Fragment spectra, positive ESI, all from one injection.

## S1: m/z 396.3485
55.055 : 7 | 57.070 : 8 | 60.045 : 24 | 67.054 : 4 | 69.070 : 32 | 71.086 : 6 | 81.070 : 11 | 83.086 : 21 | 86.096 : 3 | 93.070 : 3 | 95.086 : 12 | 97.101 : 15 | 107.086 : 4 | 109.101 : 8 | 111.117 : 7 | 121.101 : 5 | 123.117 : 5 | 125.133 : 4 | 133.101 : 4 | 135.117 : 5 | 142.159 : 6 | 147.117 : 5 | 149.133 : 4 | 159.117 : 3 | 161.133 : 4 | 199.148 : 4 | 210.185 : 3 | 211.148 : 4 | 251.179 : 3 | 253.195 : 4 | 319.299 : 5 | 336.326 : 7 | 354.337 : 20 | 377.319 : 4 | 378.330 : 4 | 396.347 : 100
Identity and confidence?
Ion formula C24H46NO3+; adduct and structure open. RT = 8.6 min.
Peak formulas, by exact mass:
55.055 C4H7+
57.070 C4H9+
60.045 C2H6NO+
67.054 C5H7+
69.070 C5H9+
71.086 C5H11+
81.070 C6H9+
83.086 C6H11+
86.096 C5H12N+
93.070 C7H9+
95.086 C7H11+
97.101 C7H13+
107.086 C8H11+
109.101 C8H13+
111.117 C8H15+
121.101 C9H13+
123.117 C9H15+
125.133 C9H17+
133.101 C10H13+
135.117 C10H15+
142.159 C9H20N+
147.117 C11H15+
149.133 C11H17+
159.117 C12H15+
161.133 C12H17+
199.148 C15H19+
210.185 C13H24NO+
211.148 C16H19+
319.299 C22H39O+
336.326 C22H42NO+
354.337 C22H44NO2+
396.347 precursor

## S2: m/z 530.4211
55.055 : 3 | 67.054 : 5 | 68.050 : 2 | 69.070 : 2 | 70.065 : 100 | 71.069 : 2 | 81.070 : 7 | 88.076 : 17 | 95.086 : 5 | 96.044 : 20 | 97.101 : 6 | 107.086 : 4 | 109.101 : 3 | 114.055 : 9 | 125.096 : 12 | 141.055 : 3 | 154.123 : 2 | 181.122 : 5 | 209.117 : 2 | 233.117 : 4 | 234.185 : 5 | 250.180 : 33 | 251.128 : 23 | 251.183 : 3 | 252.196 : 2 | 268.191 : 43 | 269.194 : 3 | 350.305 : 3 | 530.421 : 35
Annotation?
Ion formula C33H56NO4+; adduct and structure open. Likely class: Fatty Acyls. RT = 8.8 min.
Peak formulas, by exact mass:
67.054 C5H7+
70.065 C4H8N+
81.070 C6H9+
88.076 C4H10NO+
95.086 C7H11+
96.044 C5H6NO+
97.101 C7H13+
114.055 C5H8NO2+
125.096 C8H13O+
181.122 C11H17O2+
234.185 C15H24NO+
250.180 C15H24NO2+
251.128 C14H19O4+
268.191 C15H26NO3+
530.421 precursor

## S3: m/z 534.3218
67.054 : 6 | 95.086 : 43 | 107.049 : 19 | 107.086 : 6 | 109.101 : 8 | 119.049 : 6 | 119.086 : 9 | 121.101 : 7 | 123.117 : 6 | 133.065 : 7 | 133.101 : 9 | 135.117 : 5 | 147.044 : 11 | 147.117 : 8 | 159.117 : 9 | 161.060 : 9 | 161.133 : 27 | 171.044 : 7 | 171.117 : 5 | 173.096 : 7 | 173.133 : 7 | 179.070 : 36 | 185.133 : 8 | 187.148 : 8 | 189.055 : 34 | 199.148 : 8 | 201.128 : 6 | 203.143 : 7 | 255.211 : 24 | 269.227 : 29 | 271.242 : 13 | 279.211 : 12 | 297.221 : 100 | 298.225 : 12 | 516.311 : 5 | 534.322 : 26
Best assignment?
Level 4: C33H44NO5+. RT = 7.9 min.
Peak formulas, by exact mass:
67.054 C5H7+
95.086 C7H11+
107.049 C7H7O+
107.086 C8H11+
109.101 C8H13+
119.049 C8H7O+
119.086 C9H11+
121.101 C9H13+
123.117 C9H15+
133.065 C9H9O+
133.101 C10H13+
135.117 C10H15+
147.044 C9H7O2+
147.117 C11H15+
159.117 C12H15+
161.060 C10H9O2+
161.133 C12H17+
171.044 C11H7O2+
171.117 C13H15+
173.096 C12H13O+
173.133 C13H17+
179.070 C10H11O3+
185.133 C14H17+
187.148 C14H19+
189.055 C11H9O3+
199.148 C15H19+
201.128 C14H17O+
203.143 C14H19O+
255.211 C19H27+
269.227 C20H29+
271.242 C20H31+
279.211 C21H27+
297.221 C21H29O+
516.311 C33H42NO4+
534.322 precursor

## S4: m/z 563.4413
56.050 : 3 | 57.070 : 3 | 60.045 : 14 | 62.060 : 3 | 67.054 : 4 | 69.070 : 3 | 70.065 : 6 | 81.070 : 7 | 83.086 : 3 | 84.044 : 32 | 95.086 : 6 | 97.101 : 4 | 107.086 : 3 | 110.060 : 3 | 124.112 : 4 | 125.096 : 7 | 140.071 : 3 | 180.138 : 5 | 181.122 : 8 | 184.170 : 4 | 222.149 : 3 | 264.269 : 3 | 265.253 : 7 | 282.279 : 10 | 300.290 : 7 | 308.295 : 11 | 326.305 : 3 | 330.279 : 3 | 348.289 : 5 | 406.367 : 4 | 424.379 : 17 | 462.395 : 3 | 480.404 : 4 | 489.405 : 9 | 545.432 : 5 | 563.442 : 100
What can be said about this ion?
Tentative composition C33H59N2O5+. RT = 8.8 min.
Peak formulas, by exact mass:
56.050 C3H6N+
57.070 C4H9+
60.045 C2H6NO+
62.060 C2H8NO+
67.054 C5H7+
69.070 C5H9+
70.065 C4H8N+
81.070 C6H9+
83.086 C6H11+
84.044 C4H6NO+
95.086 C7H11+
97.101 C7H13+
107.086 C8H11+
110.060 C6H8NO+
124.112 C8H14N+
125.096 C8H13O+
140.071 C7H10NO2+
180.138 C11H18NO+
181.122 C11H17O2+
184.170 C11H22NO+
222.149 C13H20NO2+
264.269 C18H34N+
265.253 C18H33O+
282.279 C18H36NO+
300.290 C18H38NO2+
308.295 C20H38NO+
326.305 C20H40NO2+
330.279 C22H36NO+
348.289 C22H38NO2+
424.379 C26H50NO3+
462.395 C29H52NO3+
480.404 C29H54NO4+
489.405 C30H53N2O3+
545.432 C33H57N2O4+
563.442 precursor

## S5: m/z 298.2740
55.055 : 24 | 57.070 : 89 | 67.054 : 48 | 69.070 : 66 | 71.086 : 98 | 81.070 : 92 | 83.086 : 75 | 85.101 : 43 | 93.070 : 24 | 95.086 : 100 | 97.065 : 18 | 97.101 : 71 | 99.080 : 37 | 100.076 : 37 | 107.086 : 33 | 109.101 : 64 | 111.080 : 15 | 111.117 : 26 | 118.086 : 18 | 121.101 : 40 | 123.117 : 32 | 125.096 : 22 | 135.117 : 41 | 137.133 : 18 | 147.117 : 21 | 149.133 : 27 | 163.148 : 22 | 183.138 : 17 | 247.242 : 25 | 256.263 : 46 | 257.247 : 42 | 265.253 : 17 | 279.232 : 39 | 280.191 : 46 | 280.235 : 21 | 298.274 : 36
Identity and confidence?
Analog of FA 18:1 amide; mass difference +15.9949, +O. So [M+H]+ of C18H35NO2. The scaffold is a hypothesis. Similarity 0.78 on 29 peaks. RT = 8.4 min.
Peak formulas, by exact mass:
55.055 C4H7+
57.070 C4H9+
67.054 C5H7+
69.070 C5H9+
71.086 C5H11+
81.070 C6H9+
83.086 C6H11+
85.101 C6H13+
93.070 C7H9+
95.086 C7H11+
97.065 C6H9O+
97.101 C7H13+
99.080 C6H11O+
100.076 C5H10NO+
107.086 C8H11+
109.101 C8H13+
111.080 C7H11O+
111.117 C8H15+
121.101 C9H13+
123.117 C9H15+
125.096 C8H13O+
135.117 C10H15+
137.133 C10H17+
149.133 C11H17+
163.148 C12H19+
183.138 C11H19O2+
256.263 C16H34NO+
298.274 precursor

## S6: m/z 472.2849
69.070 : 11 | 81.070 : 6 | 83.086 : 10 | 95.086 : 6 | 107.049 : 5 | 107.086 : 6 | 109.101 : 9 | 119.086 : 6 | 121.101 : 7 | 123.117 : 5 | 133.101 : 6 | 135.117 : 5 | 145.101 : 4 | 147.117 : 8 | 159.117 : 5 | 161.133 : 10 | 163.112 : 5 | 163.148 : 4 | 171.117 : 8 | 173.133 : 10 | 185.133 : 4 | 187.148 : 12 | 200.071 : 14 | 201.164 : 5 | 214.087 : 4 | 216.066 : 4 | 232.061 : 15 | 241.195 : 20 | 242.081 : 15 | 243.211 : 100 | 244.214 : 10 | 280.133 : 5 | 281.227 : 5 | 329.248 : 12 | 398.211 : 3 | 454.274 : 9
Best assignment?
Precursor ion composition C31H38NO3+; no structure assigned. RT = 8.1 min.
Peak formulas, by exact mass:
69.070 C5H9+
81.070 C6H9+
83.086 C6H11+
95.086 C7H11+
107.049 C7H7O+
107.086 C8H11+
109.101 C8H13+
119.086 C9H11+
121.101 C9H13+
123.117 C9H15+
133.101 C10H13+
135.117 C10H15+
147.117 C11H15+
159.117 C12H15+
161.133 C12H17+
163.112 C11H15O+
171.117 C13H15+
173.133 C13H17+
185.133 C14H17+
187.148 C14H19+
200.071 C12H10NO2+
201.164 C15H21+
214.087 C13H12NO2+
216.066 C12H10NO3+
241.195 C18H25+
242.081 C14H12NO3+
243.211 C18H27+
280.133 C18H18NO2+
281.227 C21H29+
329.248 C22H33O2+
454.274 C31H36NO2+

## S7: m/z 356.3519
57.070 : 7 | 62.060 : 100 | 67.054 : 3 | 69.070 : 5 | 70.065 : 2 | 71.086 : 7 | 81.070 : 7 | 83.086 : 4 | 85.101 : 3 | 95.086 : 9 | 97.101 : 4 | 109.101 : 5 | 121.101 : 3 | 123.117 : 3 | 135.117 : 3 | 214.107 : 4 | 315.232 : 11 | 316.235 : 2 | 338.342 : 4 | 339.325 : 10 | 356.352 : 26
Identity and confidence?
N-acylethanolamine; NAE 20:0; C22H45NO2; [M+H]+. RT = 8.9 min.
Peak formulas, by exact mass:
57.070 C4H9+
62.060 C2H8NO+
69.070 C5H9+
71.086 C5H11+
81.070 C6H9+
83.086 C6H11+
95.086 C7H11+
109.101 C8H13+
338.342 C22H44NO+
339.325 C22H43O2+
356.352 precursor

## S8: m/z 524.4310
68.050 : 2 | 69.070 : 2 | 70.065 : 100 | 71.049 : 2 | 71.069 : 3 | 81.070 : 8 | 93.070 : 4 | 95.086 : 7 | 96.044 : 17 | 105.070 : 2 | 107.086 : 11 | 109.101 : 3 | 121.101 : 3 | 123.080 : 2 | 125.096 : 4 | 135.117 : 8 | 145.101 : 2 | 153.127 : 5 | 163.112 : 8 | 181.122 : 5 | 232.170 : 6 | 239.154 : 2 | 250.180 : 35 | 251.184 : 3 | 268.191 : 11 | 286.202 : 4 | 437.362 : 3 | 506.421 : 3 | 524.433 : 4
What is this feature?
Ion formula C31H58NO5+; adduct and structure open. RT = 8.9 min.
Peak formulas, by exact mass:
70.065 C4H8N+
81.070 C6H9+
95.086 C7H11+
96.044 C5H6NO+
107.086 C8H11+
135.117 C10H15+
153.127 C10H17O+
163.112 C11H15O+
181.122 C11H17O2+
232.170 C15H22NO+
250.180 C15H24NO2+
268.191 C15H26NO3+
524.433 precursor

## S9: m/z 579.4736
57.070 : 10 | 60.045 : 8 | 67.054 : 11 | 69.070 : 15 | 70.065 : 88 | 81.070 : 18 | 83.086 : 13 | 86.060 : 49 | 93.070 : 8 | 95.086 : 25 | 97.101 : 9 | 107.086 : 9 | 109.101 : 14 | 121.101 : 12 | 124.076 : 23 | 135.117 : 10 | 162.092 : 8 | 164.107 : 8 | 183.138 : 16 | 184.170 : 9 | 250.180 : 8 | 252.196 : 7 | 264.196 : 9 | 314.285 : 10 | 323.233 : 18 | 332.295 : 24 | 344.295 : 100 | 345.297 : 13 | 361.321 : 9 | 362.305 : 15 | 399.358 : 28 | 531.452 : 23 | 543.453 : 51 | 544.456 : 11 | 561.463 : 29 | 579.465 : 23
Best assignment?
Tentative composition C34H63N2O5+. RT = 7.9 min.
Peak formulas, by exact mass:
57.070 C4H9+
60.045 C2H6NO+
67.054 C5H7+
69.070 C5H9+
70.065 C4H8N+
81.070 C6H9+
83.086 C6H11+
86.060 C4H8NO+
93.070 C7H9+
95.086 C7H11+
97.101 C7H13+
107.086 C8H11+
109.101 C8H13+
121.101 C9H13+
124.076 C7H10NO+
135.117 C10H15+
162.092 C10H12NO+
164.107 C10H14NO+
183.138 C11H19O2+
184.170 C11H22NO+
250.180 C15H24NO2+
252.196 C15H26NO2+
264.196 C16H26NO2+
314.285 C22H36N+
323.233 C18H31N2O3+
332.295 C22H38NO+
344.295 C23H38NO+
361.321 C23H41N2O+
362.305 C23H40NO2+
399.358 C23H47N2O3+
531.452 C33H59N2O3+
543.453 C34H59N2O3+
561.463 C34H61N2O4+

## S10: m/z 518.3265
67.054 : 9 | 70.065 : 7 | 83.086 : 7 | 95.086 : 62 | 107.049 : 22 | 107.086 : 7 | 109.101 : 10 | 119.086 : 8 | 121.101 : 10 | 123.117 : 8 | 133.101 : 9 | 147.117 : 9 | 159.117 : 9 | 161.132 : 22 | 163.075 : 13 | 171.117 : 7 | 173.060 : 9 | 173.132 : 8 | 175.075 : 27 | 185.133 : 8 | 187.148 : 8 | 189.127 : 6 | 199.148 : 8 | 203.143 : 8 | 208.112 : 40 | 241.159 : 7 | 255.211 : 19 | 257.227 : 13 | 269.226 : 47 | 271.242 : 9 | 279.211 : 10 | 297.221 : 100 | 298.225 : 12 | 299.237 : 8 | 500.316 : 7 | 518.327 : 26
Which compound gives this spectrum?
Precursor ion composition C33H44NO4+; no structure assigned. RT = 8.2 min.
Peak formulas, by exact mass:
67.054 C5H7+
70.065 C4H8N+
83.086 C6H11+
95.086 C7H11+
107.049 C7H7O+
107.086 C8H11+
109.101 C8H13+
119.086 C9H11+
121.101 C9H13+
123.117 C9H15+
133.101 C10H13+
147.117 C11H15+
159.117 C12H15+
161.132 C12H17+
163.075 C10H11O2+
171.117 C13H15+
173.060 C11H9O2+
173.132 C13H17+
175.075 C11H11O2+
185.133 C14H17+
187.148 C14H19+
189.127 C13H17O+
199.148 C15H19+
203.143 C14H19O+
208.112 C15H14N+
241.159 C17H21O+
255.211 C19H27+
257.227 C19H29+
269.226 C20H29+
271.242 C20H31+
279.211 C21H27+
297.221 C21H29O+
299.237 C21H31O+
500.316 C33H42NO3+
518.327 precursor

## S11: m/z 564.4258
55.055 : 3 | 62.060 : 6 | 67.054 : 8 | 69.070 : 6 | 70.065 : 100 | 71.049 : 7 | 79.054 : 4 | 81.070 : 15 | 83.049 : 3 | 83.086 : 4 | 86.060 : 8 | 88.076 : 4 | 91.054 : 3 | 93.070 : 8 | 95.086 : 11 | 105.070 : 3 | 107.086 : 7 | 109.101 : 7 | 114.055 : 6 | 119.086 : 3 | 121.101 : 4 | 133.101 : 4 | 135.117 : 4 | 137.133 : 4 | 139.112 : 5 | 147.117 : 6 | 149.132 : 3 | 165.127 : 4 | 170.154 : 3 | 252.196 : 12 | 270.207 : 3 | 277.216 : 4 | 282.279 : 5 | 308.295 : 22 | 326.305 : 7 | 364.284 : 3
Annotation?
Ion formula C33H58NO6+; adduct and structure open. RT = 8.4 min.
Peak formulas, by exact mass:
62.060 C2H8NO+
67.054 C5H7+
69.070 C5H9+
70.065 C4H8N+
71.049 C4H7O+
79.054 C6H7+
81.070 C6H9+
83.086 C6H11+
86.060 C4H8NO+
88.076 C4H10NO+
93.070 C7H9+
95.086 C7H11+
107.086 C8H11+
109.101 C8H13+
114.055 C5H8NO2+
139.112 C9H15O+
147.117 C11H15+
252.196 C15H26NO2+
282.279 C18H36NO+
308.295 C20H38NO+
326.305 C20H40NO2+

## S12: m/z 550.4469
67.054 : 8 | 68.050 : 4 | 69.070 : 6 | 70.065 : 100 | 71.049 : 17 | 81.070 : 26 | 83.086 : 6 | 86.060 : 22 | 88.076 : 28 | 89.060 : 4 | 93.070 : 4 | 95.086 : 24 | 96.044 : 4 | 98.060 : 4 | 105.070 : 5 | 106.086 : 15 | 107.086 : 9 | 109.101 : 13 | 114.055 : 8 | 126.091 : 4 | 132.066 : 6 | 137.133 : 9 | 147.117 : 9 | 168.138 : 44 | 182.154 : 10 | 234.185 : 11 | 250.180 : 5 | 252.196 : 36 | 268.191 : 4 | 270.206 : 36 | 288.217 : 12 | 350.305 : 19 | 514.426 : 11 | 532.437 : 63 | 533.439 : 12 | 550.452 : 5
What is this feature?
Likely formula C33H59NO5 ([M+H]+, ion C33H60NO5+). RT = 8.7 min.
Peak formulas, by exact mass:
67.054 C5H7+
69.070 C5H9+
70.065 C4H8N+
71.049 C4H7O+
81.070 C6H9+
83.086 C6H11+
86.060 C4H8NO+
88.076 C4H10NO+
93.070 C7H9+
95.086 C7H11+
105.070 C8H9+
106.086 C4H12NO2+
107.086 C8H11+
109.101 C8H13+
114.055 C5H8NO2+
132.066 C5H10NO3+
137.133 C10H17+
147.117 C11H15+
168.138 C10H18NO+
182.154 C11H20NO+
234.185 C15H24NO+
250.180 C15H24NO2+
252.196 C15H26NO2+
270.206 C15H28NO3+
288.217 C15H30NO4+
350.305 C22H40NO2+
514.426 C33H56NO3+
532.437 C33H58NO4+
550.452 precursor

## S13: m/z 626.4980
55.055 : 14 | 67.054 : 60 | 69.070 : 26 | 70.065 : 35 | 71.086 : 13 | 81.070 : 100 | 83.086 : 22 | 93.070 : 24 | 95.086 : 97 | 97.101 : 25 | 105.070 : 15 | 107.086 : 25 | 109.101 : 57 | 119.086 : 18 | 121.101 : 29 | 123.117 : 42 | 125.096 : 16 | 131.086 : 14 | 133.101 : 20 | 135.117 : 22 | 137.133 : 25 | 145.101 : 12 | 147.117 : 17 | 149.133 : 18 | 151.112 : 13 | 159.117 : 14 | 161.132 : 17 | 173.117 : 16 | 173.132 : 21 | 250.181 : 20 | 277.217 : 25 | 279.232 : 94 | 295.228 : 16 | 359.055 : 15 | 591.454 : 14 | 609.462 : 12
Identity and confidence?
Ion formula C36H68NO7+; adduct and structure open. Likely class: Fatty Acyls. RT = 7.8 min.
Peak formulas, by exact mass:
55.055 C4H7+
67.054 C5H7+
69.070 C5H9+
71.086 C5H11+
81.070 C6H9+
83.086 C6H11+
93.070 C7H9+
95.086 C7H11+
97.101 C7H13+
105.070 C8H9+
107.086 C8H11+
109.101 C8H13+
119.086 C9H11+
121.101 C9H13+
123.117 C9H15+
125.096 C8H13O+
131.086 C10H11+
133.101 C10H13+
135.117 C10H15+
137.133 C10H17+
145.101 C11H13+
147.117 C11H15+
149.133 C11H17+
151.112 C10H15O+
159.117 C12H15+
161.132 C12H17+
173.117 C9H17O3+
173.132 C13H17+
250.181 C15H24NO2+
277.217 C18H29O2+
279.232 C18H31O2+

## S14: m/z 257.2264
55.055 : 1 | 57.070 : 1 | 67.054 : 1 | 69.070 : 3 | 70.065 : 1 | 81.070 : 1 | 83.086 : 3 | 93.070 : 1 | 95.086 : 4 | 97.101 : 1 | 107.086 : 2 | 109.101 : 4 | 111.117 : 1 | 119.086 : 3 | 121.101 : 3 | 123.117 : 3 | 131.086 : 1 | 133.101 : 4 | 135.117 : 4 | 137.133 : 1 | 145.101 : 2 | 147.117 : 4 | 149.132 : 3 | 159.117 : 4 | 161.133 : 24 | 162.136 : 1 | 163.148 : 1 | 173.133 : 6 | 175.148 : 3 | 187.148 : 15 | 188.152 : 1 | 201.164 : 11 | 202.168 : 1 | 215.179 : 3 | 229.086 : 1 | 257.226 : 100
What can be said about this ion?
Ion formula C19H29+; adduct and structure open. RT = 8.2 min.
Peak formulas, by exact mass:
55.055 C4H7+
69.070 C5H9+
81.070 C6H9+
83.086 C6H11+
95.086 C7H11+
97.101 C7H13+
107.086 C8H11+
109.101 C8H13+
119.086 C9H11+
121.101 C9H13+
123.117 C9H15+
133.101 C10H13+
135.117 C10H15+
137.133 C10H17+
145.101 C11H13+
147.117 C11H15+
149.132 C11H17+
159.117 C12H15+
161.133 C12H17+
163.148 C12H19+
173.133 C13H17+
175.148 C13H19+
187.148 C14H19+
201.164 C15H21+
215.179 C16H23+
257.226 precursor

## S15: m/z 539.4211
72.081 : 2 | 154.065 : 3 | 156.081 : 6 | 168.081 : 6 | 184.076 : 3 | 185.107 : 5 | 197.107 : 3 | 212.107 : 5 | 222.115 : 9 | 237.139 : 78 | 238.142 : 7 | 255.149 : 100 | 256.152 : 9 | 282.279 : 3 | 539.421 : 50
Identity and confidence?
Ion C34H55N2O3+; neutral C34H54N2O3, RDBE 9; structure open. RT = 8.4 min.
Peak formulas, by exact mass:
156.081 C11H10N+
168.081 C12H10N+
185.107 C12H13N2+
212.107 C14H14NO+
237.139 C16H17N2+
255.149 C16H19N2O+
539.421 precursor

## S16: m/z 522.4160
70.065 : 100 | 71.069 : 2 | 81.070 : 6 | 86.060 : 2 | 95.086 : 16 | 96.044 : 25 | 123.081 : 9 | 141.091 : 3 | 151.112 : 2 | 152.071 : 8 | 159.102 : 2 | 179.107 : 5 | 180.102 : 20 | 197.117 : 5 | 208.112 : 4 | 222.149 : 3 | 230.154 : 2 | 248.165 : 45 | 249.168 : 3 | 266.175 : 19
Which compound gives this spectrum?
Ion formula C31H56NO5+; adduct and structure open. RT = 8.9 min.
Peak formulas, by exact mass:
70.065 C4H8N+
81.070 C6H9+
95.086 C7H11+
96.044 C5H6NO+
123.081 C8H11O+
152.071 C8H10NO2+
179.107 C11H15O2+
180.102 C10H14NO2+
197.117 C11H17O3+
208.112 C15H14N+
248.165 C15H22NO2+
266.175 C15H24NO3+

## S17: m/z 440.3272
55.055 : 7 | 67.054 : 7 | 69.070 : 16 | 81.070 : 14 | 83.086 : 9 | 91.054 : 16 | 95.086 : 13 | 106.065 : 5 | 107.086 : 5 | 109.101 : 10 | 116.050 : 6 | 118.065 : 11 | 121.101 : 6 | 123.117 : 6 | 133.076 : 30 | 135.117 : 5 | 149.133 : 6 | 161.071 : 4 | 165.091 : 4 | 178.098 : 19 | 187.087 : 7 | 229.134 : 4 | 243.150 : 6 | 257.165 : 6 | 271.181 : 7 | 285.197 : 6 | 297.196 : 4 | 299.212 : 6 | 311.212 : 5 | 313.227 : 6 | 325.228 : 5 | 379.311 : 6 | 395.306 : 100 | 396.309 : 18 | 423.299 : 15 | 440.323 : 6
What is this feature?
Likely formula C27H41N3O2 ([M+H]+, ion C27H42N3O2+). RT = 8.1 min.
Peak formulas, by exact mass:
55.055 C4H7+
67.054 C5H7+
69.070 C5H9+
81.070 C6H9+
83.086 C6H11+
91.054 C7H7+
95.086 C7H11+
106.065 C7H8N+
107.086 C8H11+
109.101 C8H13+
116.050 C8H6N+
118.065 C8H8N+
121.101 C9H13+
123.117 C9H15+
133.076 C8H9N2+
135.117 C10H15+
149.133 C11H17+
161.071 C9H9N2O+
165.091 C10H13O2+
178.098 C9H12N3O+
187.087 C11H11N2O+
229.134 C14H17N2O+
243.150 C15H19N2O+
257.165 C16H21N2O+
271.181 C17H23N2O+
285.197 C18H25N2O+
297.196 C19H25N2O+
299.212 C19H27N2O+
311.212 C20H27N2O+
313.227 C20H29N2O+
325.228 C21H29N2O+
379.311 C26H39N2+
395.306 C26H39N2O+
440.323 precursor

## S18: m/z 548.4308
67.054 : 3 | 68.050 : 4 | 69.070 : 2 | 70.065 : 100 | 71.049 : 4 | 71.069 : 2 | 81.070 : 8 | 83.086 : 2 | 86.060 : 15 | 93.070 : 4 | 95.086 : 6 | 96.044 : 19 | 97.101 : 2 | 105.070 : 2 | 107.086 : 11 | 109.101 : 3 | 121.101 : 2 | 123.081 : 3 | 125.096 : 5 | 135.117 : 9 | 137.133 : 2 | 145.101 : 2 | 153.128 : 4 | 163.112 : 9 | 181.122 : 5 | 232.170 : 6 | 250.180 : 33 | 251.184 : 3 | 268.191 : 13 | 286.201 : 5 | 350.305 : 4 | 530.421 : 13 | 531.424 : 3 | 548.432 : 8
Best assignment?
Likely formula C33H57NO5 ([M+H]+, ion C33H58NO5+). RT = 8.5 min.
Peak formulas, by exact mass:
70.065 C4H8N+
71.049 C4H7O+
81.070 C6H9+
86.060 C4H8NO+
93.070 C7H9+
95.086 C7H11+
96.044 C5H6NO+
107.086 C8H11+
125.096 C8H13O+
135.117 C10H15+
163.112 C11H15O+
181.122 C11H17O2+
232.170 C15H22NO+
250.180 C15H24NO2+
268.191 C15H26NO3+
286.201 C15H28NO4+
530.421 C33H56NO4+
548.432 precursor

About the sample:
Study organism: Alternaria
Acquired on: Q Exactive
Study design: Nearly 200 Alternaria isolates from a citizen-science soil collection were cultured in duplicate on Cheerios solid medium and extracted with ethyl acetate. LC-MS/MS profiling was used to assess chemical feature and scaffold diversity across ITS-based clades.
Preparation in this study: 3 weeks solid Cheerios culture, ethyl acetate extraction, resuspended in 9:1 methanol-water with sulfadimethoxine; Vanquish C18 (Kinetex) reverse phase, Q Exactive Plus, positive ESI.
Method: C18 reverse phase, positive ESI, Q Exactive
Time: 3 weeks
Extract: ethyl acetate
Material: fungal culture extract
Dataset: Chemical and Genetic Fungal Diversity
MassIVE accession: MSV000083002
